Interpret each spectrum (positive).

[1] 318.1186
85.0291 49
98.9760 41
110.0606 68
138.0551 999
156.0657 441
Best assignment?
Ion formula C13H20NO8+; adduct and structure open. Likely class: Organooxygen compounds. Confidence 1.00. CE 27.5.
Annotated peaks: 156.0657 C7H10NO3+ loss of C6H10O5; 138.0551 C7H8NO2+ loss of C6H12O6; 110.0606 C6H8NO+; 85.0291 C4H5O2+

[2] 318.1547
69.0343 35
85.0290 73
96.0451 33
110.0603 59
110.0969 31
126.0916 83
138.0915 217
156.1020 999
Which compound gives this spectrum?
C14H24NO7+; most likely C14H23NO7 as [M+H]+. No structure assigned. Confidence 0.98. CE 27.5.
Annotated peaks: 156.1020 C8H14NO2+ loss of C6H10O5; 138.0915 C8H12NO+ loss of C6H12O6; 126.0916 C7H12NO+ loss of C7H12O6; 110.0603 C6H8NO+; 85.0290 C4H5O2+

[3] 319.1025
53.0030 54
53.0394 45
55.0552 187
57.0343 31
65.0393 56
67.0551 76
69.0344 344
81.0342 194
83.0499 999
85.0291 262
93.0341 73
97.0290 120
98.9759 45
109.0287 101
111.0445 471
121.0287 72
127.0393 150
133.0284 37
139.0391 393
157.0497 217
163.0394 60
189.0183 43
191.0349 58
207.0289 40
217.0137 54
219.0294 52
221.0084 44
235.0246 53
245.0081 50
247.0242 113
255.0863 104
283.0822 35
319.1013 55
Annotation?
Ion formula C13H19O9+; adduct and structure open. Confidence 0.99. CE 27.5.
Annotated peaks: 319.1013 C13H19O9+ precursor; 255.0863 C12H15O6+ loss of CH2O2 + H2O; 235.0246 C11H7O6+ loss of C2H12O3; 219.0294 C11H7O5+ loss of C2H12O4; 207.0289 C10H7O5+ loss of C3H12O4; 191.0349 C10H7O4+ loss of C3H12O5; 163.0394 C9H7O3+ loss of C4H12O6; 157.0497 C7H9O4+ loss of C6H10O5; 139.0391 C7H7O3+ loss of C6H12O6; 127.0393 C6H7O3+ loss of C7H12O6; 121.0287 C7H5O2+ loss of C6H14O7; 111.0445 C6H7O2+; 109.0287 C6H5O2+; 97.0290 C5H5O2+; 93.0341 C6H5O+; 85.0291 C4H5O2+; 83.0499 C5H7O+; 81.0342 C5H5O+; 69.0344 C4H5O+; 67.0551 C5H7+; 65.0393 C5H5+; 55.0552 C4H7+; 53.0394 C4H5+; 53.0030 C3HO+

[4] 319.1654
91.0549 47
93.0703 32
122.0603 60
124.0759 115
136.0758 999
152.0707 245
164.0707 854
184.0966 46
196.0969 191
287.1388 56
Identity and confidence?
C17H23N2O4+; most likely C17H22N2O4 as [M+H]+. No structure assigned. Confidence 0.92. CE 27.5.
Annotated peaks: 287.1388 C16H19N2O3+ loss of CH4O; 196.0969 C10H14NO3+ loss of C7H9NO; 184.0966 C9H14NO3+ loss of C8H9NO; 164.0707 C9H10NO2+ loss of C8H13NO2; 152.0707 C8H10NO2+ loss of C9H13NO2; 136.0758 C8H10NO+ loss of C9H13NO3; 124.0759 C7H10NO+ loss of C10H13NO3; 122.0603 C7H8NO+ loss of C10H15NO3; 91.0549 C7H7+

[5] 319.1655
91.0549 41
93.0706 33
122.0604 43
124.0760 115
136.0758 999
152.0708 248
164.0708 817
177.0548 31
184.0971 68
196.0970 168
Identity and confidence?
C17H23N2O4+; most likely C17H22N2O4 as [M+H]+. No structure assigned. Confidence 0.91. CE 27.5.
Annotated peaks: 196.0970 C10H14NO3+ loss of C7H9NO; 184.0971 C9H14NO3+ loss of C8H9NO; 164.0708 C9H10NO2+ loss of C8H13NO2; 152.0708 C8H10NO2+ loss of C9H13NO2; 136.0758 C8H10NO+ loss of C9H13NO3; 124.0760 C7H10NO+ loss of C10H13NO3; 122.0604 C7H8NO+ loss of C10H15NO3; 91.0549 C7H7+

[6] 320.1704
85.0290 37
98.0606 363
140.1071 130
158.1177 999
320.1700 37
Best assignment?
Ion formula C14H26NO7+; adduct and structure open. Confidence 1.00. CE 27.5.
Annotated peaks: 320.1700 C14H26NO7+ precursor; 158.1177 C8H16NO2+ loss of C6H10O5; 140.1071 C8H14NO+ loss of C6H12O6; 98.0606 C5H8NO+

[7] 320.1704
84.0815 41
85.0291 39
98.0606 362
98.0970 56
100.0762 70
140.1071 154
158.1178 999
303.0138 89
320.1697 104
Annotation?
C14H26NO7+; most likely C14H25NO7 as [M+H]+. No structure assigned. Confidence 0.97. CE 27.5.
Annotated peaks: 320.1697 C14H26NO7+ precursor; 158.1178 C8H16NO2+ loss of C6H10O5; 140.1071 C8H14NO+ loss of C6H12O6; 100.0762 C5H10NO+; 98.0970 C6H12N+; 98.0606 C5H8NO+; 84.0815 C5H10N+
Structure candidates for C14H25NO7 [M+H]+, most likely first: CC(CC1CCCC(=O)N1)OC1OC(CO)C(O)C(O)C1O (in silico), p=0.20; none of these, p=0.80

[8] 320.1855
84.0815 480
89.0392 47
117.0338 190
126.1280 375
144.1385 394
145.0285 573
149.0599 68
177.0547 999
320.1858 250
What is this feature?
C18H26NO4+; most likely C18H25NO4 as [M+H]+. No structure assigned. Likely class: Cinnamic acids and derivatives. Confidence 0.99. CE 27.5.
Annotated peaks: 320.1858 C18H26NO4+ precursor; 177.0547 C10H9O3+ loss of C8H17NO; 149.0599 C9H9O2+ loss of C9H17NO2; 145.0285 C9H5O2+ loss of C9H21NO2; 144.1385 C8H18NO+ loss of C10H8O3; 126.1280 C8H16N+ loss of C10H10O4; 117.0338 C8H5O+; 89.0392 C7H5+; 84.0815 C5H10N+

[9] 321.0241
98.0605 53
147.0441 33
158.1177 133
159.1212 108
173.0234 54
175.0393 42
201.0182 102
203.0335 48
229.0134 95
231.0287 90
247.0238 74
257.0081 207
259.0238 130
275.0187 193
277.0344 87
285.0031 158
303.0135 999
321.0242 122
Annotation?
C14H9O9+; most likely C14H8O9 as [M+H]+. No structure assigned. Confidence 0.93. CE 27.5.
Annotated peaks: 321.0242 C14H9O9+ precursor; 277.0344 C13H9O7+ loss of CO2; 275.0187 C13H7O7+ loss of CH2O2; 259.0238 C13H7O6+ loss of CH2O3; 247.0238 C12H7O6+ loss of C2H2O3; 231.0287 C12H7O5+ loss of C2H2O4; 203.0335 C11H7O4+ loss of C3H2O5; 175.0393 C10H7O3+ loss of C4H2O6
Structure candidates for C14H8O9 [M+H]+, most likely first: Luteic acid, O=C(O)c1cc(O)c(O)c2oc(=O)c3cc(O)c(O)c(O)c3c12, p=0.11; none of these, p=0.89

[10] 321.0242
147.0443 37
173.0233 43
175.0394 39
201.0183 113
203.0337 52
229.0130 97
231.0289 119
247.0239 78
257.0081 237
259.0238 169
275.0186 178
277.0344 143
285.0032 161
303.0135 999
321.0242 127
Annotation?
Ion formula C14H9O9+; adduct and structure open. Confidence 1.00. CE 27.5.
Annotated peaks: 321.0242 C14H9O9+ precursor; 277.0344 C13H9O7+ loss of CO2; 275.0186 C13H7O7+ loss of CH2O2; 259.0238 C13H7O6+ loss of CH2O3; 247.0239 C12H7O6+ loss of C2H2O3; 231.0289 C12H7O5+ loss of C2H2O4; 203.0337 C11H7O4+ loss of C3H2O5

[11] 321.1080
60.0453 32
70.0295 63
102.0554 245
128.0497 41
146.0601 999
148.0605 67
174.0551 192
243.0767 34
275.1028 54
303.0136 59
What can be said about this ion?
C15H17N2O6+; most likely C15H16N2O6 as [M+H]+. No structure assigned. Confidence 0.99. CE 27.5.
Annotated peaks: 275.1028 C14H15N2O4+ loss of CH2O2; 174.0551 C10H8NO2+ loss of C5H9NO4; 148.0605 C5H10NO4+ loss of C10H7NO2; 146.0601 C9H8NO+ loss of C6H9NO5; 128.0497 C9H6N+ loss of C6H11NO6; 102.0554 C4H8NO2+; 70.0295 C3H4NO+
Structure candidates for C15H16N2O6 [M+H]+, most likely first: COC(=O)CC(NC(=O)CC1C(=O)Nc2ccccc21)C(=O)O, p=0.33; none of these, p=0.67

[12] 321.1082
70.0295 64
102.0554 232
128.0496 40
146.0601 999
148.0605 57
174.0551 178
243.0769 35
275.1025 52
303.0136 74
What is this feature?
C15H17N2O6+; most likely C15H16N2O6 as [M+H]+. No structure assigned. Likely class: Carboxylic acids and derivatives. Confidence 0.99. CE 27.5.
Annotated peaks: 275.1025 C14H15N2O4+ loss of CH2O2; 174.0551 C10H8NO2+ loss of C5H9NO4; 148.0605 C5H10NO4+ loss of C10H7NO2; 146.0601 C9H8NO+ loss of C6H9NO5; 128.0496 C9H6N+ loss of C6H11NO6; 102.0554 C4H8NO2+; 70.0295 C3H4NO+
Structure candidates for C15H16N2O6 [M+H]+, most likely first: COC(=O)CC(NC(=O)CC1C(=O)Nc2ccccc21)C(=O)O, p=0.33; none of these, p=0.67

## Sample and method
Species named by the depositors: Punica granatum
Mass spectrometer: Q Exactive
Project: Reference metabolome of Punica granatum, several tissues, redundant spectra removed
